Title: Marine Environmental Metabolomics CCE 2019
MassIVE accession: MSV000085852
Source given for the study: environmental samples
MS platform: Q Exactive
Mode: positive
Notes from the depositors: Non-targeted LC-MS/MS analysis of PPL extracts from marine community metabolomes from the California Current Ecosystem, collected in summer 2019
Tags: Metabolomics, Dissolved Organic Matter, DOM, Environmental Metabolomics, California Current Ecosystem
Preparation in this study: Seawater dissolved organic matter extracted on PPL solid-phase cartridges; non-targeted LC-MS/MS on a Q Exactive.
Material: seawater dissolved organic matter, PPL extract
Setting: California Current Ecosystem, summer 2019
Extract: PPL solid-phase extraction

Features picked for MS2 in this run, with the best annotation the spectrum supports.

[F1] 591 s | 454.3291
81.070 6% C6H9+
83.050 8% C5H7O+
86.097 6% C5H12N+
93.071 7% C7H9+
95.086 8% C7H11+
104.107 100% C5H14NO+
109.102 9% C8H13+
119.086 5% C9H11+
121.102 5% C9H13+
125.000 5% C2H6O4P+
125.060 9% C7H9O2+
131.086 5% C10H11+
133.102 11% C10H13+
135.081 8% C9H11O+
143.085 5% C11H11+
145.101 7% C11H13+
147.117 4% C11H15+
149.059 4% C9H9O2+
151.097 5%
159.117 6% C12H15+
173.096 6% C12H13O+
173.133 5% C13H17+
184.074 16% C5H15NO4P+
205.123 4% C13H17O2+
210.186 4% C13H24NO+
213.128 5% C15H17O+
217.123 4% C14H17O2+
225.126 4% C9H22O4P+
275.145 5%
391.867 4%
408.271 5%
419.218 6%
437.231 6%
454.331 18% C22H49NO6P+ (precursor)
Result: Ion C22H49NO6P+, likely [M+H]+ of C22H48NO6P; structure open. Class: Glycerophospholipids.

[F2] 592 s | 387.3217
81.071 5% C6H9+
93.070 5% C7H9+
107.086 4% C8H11+
119.086 5% C9H11+
133.101 5% C10H13+
145.101 5% C11H13+
154.933 5%
172.943 18%
185.132 4% C14H17+
190.953 13%
254.248 100% C16H32NO+
323.120 5%
323.201 5%
341.130 17%
341.211 5%
369.205 9%
387.320 9% C21H43N2O4+ (precursor)
Result: The ion is C21H43N2O4+.
Structure candidates for C21H42N2O4 [M+H]+, most likely first: CCCCCCCCCCCCCC(=O)NCCN(CCO)CCC(=O)O, p=0.08; CCCCCCCCCCCCCC(=O)NCCN(CCO)C(C)C(=O)O, p=0.03; not listed, p=0.89

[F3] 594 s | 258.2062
76.040 100% C2H6NO2+
81.070 8% C6H9+
83.086 8% C6H11+
85.102 12% C6H13+
95.086 28% C7H11+
109.101 17% C8H13+
183.174 12% C12H23O+
Result: [M+H]+ of C14H27NO3. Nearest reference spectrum N-Lauroylglycine, CCCCCCCCCCCC(=O)NCC(=O)O; the fit is partial, so an isomer is as likely. Chain, branch and double-bond positions are not determined. Class: Carboxylic acids and derivatives.

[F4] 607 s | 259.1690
81.071 5% C6H9+
93.070 8% C7H9+
95.086 6% C7H11+
99.045 9% C5H7O2+
105.070 6% C8H9+
107.086 8% C8H11+
109.102 5% C8H13+
111.045 5% C6H7O2+
119.086 9% C9H11+
121.101 6% C9H13+
129.055 4%
133.102 6% C10H13+
143.086 8% C11H11+
145.101 6% C11H13+
157.101 13%
159.117 21% C12H15+
161.096 4% C11H13O+
165.091 19% C10H13O2+
171.117 18% C13H15+
173.133 8% C13H17+
175.112 6% C12H15O+
183.117 5% C14H15+
185.096 5% C13H13O+
185.133 10% C14H17+
197.133 5% C15H17+
199.112 6% C14H15O+
199.148 18% C15H19+
201.128 10% C14H17O+
203.107 19% C13H15O2+
213.128 8% C15H17O+
213.164 12% C16H21+
217.121 5%
223.149 5% C17H19+
241.122 9%
241.158 29% C17H21O+
259.170 100% C17H23O2+ (precursor)
Result: The ion is C17H23O2+.

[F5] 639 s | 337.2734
81.071 20% C6H9+
83.086 21% C6H11+
85.065 12% C5H9O+
85.102 19% C6H13+
89.060 48%
90.063 12%
95.086 52% C7H11+
97.102 15% C7H13+
107.086 28% C8H11+
109.101 100% C8H13+
111.044 19% C6H7O2+
113.060 11% C6H9O2+
119.086 15% C9H11+
121.101 46% C9H13+
123.117 45% C9H15+
125.096 24% C8H13O+
127.112 10% C8H15O+
133.086 13%
133.101 11% C10H13+
135.117 41% C10H15+
137.096 23% C9H13O+
137.133 15% C10H17+
147.117 13% C11H15+
149.133 30% C11H17+
151.097 46%
151.148 40% C11H19+
152.100 21%
161.132 12% C12H17+
163.148 11% C12H19+
177.163 10% C13H21+
179.143 14% C12H19O+
191.179 51% C14H23+
301.251 13%
319.263 26% C21H35O2+
320.288 15%
337.273 64% C21H37O3+ (precursor)
Result: The ion is C21H37O3+.
